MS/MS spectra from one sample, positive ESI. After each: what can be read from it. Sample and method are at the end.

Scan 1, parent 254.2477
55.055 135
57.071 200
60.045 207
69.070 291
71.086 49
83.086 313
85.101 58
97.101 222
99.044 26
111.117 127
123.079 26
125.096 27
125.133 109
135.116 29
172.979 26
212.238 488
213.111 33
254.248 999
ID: C16H32NO+; most likely C16H31NO as [M+H]+. No structure assigned. Estimated probability 0.80. Observed at 7.6 min.
Assigned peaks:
55.055 = C4H7+
57.071 = C4H9+
60.045 = C2H6NO+
69.070 = C5H9+
71.086 = C5H11+
83.086 = C6H11+
85.101 = C6H13+
97.101 = C7H13+
111.117 = C8H15+
125.133 = C9H17+
135.116 = C10H15+
212.238 = C14H30N+ (C2H2O lost)
254.248 = C16H32NO+ precursor

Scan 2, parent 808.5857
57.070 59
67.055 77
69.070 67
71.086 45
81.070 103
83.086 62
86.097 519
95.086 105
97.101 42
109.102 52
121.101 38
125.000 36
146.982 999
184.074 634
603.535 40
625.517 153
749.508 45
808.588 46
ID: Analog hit: PC 34:1 | [M+Na]+ | delta +26.0157 | +C2H2. That gives C44H84NO8P ([M+Na]+). The scaffold is a hypothesis. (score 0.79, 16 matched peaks). Observed at 7.7 min.
Assigned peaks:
71.086 = C5H11+
81.070 = C6H9+
83.086 = C6H11+
86.097 = C5H12N+
95.086 = C7H11+
97.101 = C7H13+
109.102 = C8H13+
146.982 = C2H5NaO4P+
749.508 = C41H75NaO8P+ (C3H9N lost)
808.588 = C44H84NNaO8P+ precursor

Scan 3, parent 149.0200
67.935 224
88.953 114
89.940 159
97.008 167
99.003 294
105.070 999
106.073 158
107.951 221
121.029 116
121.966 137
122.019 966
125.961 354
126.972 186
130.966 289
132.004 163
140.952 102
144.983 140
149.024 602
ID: Unknown. Observed at 8.0 min.

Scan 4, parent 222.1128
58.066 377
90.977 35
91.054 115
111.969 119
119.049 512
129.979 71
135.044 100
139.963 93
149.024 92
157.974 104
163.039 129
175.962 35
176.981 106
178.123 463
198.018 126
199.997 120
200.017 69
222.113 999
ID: The ion is C12H16NO3+. Estimated probability 1.00. Observed at 8.0 min.
Ranked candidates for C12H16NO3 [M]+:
C[N+](C)(C)CC(=O)c1ccc(C(=O)O)cc1 (in silico), p=0.10
C[N+](C)(C)C(C(=O)O)C(=O)c1ccccc1 (in silico), p=0.10
something else, p=0.80
Assigned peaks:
58.066 = C3H8N+
91.054 = C7H7+
119.049 = C8H7O+
135.044 = C8H7O2+ (C4H9NO lost)
149.024 = C8H5O3+ (C4H11N lost)
163.039 = C9H7O3+ (C3H9N lost)
178.123 = C11H16NO+ (CO2 lost)
222.113 = C12H16NO3+ precursor

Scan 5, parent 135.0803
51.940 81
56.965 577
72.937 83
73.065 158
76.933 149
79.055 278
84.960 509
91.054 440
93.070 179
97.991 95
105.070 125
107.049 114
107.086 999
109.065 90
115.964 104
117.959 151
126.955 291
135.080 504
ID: The ion is C9H11O+. Estimated probability 1.00. Observed at 8.1 min.
Assigned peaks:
79.055 = C6H7+ (C3H4O lost)
91.054 = C7H7+ (C2H4O lost)
93.070 = C7H9+ (C2H2O lost)
105.070 = C8H9+ (CH2O lost)
107.049 = C7H7O+ (C2H4 lost)
107.086 = C8H11+ (CO lost)
109.065 = C7H9O+ (C2H2 lost)
135.080 = C9H11O+ precursor

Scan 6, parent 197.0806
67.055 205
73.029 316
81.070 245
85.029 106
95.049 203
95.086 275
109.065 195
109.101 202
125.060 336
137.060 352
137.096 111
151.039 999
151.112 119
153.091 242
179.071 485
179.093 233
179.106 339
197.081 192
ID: C10H13O4+; most likely C10H12O4 as [M+H]+. No structure assigned. Estimated probability 0.92. Observed at 8.6 min.
Assigned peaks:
67.055 = C5H7+
73.029 = C3H5O2+
81.070 = C6H9+
85.029 = C4H5O2+
95.049 = C6H7O+
95.086 = C7H11+
109.065 = C7H9O+ (C3H4O3 lost)
109.101 = C8H13+ (C2O4 lost)
125.060 = C7H9O2+ (C3H4O2 lost)
137.060 = C8H9O2+ (C2H4O2 lost)
151.039 = C8H7O3+ (C2H6O lost)
153.091 = C9H13O2+ (CO2 lost)
179.071 = C10H11O3+ (H2O lost)
197.081 = C10H13O4+ precursor

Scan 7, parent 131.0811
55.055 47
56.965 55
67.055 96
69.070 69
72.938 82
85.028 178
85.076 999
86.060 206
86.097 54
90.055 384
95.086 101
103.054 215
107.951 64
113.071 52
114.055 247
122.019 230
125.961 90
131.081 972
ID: The ion is C5H11N2O2+. Likely class: Carboxylic acids and derivatives. Estimated probability 0.96. Observed at 8.7 min.
Assigned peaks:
55.055 = C4H7+ (CH4N2O2 lost)
85.028 = C4H5O2+ (CH6N2 lost)
85.076 = C4H9N2+ (CH2O2 lost)
86.060 = C4H8NO+ (CH3NO lost)
90.055 = C3H8NO2+ (C2H3N lost)
113.071 = C5H9N2O+ (H2O lost)
114.055 = C5H8NO2+ (NH3 lost)
131.081 = C5H11N2O2+ precursor

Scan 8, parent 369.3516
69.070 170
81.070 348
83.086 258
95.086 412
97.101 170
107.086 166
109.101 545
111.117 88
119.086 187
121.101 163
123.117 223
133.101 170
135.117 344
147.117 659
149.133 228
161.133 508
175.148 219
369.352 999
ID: The ion is C27H45+. Estimated probability 1.00. Observed at 8.9 min.
Assigned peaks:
69.070 = C5H9+
81.070 = C6H9+
83.086 = C6H11+
95.086 = C7H11+
97.101 = C7H13+
107.086 = C8H11+
109.101 = C8H13+
111.117 = C8H15+
119.086 = C9H11+
123.117 = C9H15+
135.117 = C10H15+
147.117 = C11H15+
149.133 = C11H17+
161.133 = C12H17+
175.148 = C13H19+
369.352 = C27H45+ precursor

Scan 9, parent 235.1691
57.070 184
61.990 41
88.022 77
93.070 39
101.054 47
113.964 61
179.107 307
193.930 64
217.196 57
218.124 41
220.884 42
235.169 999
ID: C15H23O2+; most likely C15H22O2 as [M+H]+. No structure assigned. Estimated probability 0.96. Observed at 8.9 min.
Ranked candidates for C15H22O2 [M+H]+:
3,5-Ditert-butyl-4-hydroxybenzaldehyde, CC(C)(C)c1cc(C=O)cc(C(C)(C)C)c1O, p=0.38
3,5-Di-tert-butylsalicylaldehyde, CC(C)(C)c1cc(C=O)c(O)c(C(C)(C)C)c1, p=0.06
1-(4-butoxyphenyl)-2-methylbutan-1-one, CCCCOc1ccc(C(=O)C(C)CC)cc1, p=0.05
something else, p=0.51
Assigned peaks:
57.070 = C4H9+
93.070 = C7H9+
179.107 = C11H15O2+ (C4H8 lost)
235.169 = C15H23O2+ precursor

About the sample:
Sample origin: Homo sapiens
Mass spectrometer: Q Exactive
This injection: clinical group: healthy; material: nasal cavity; method: C18 positive ESI, Q Exactive; extract: ethanol-water (9:1)
Project: Amerindians UrbanizationGradient
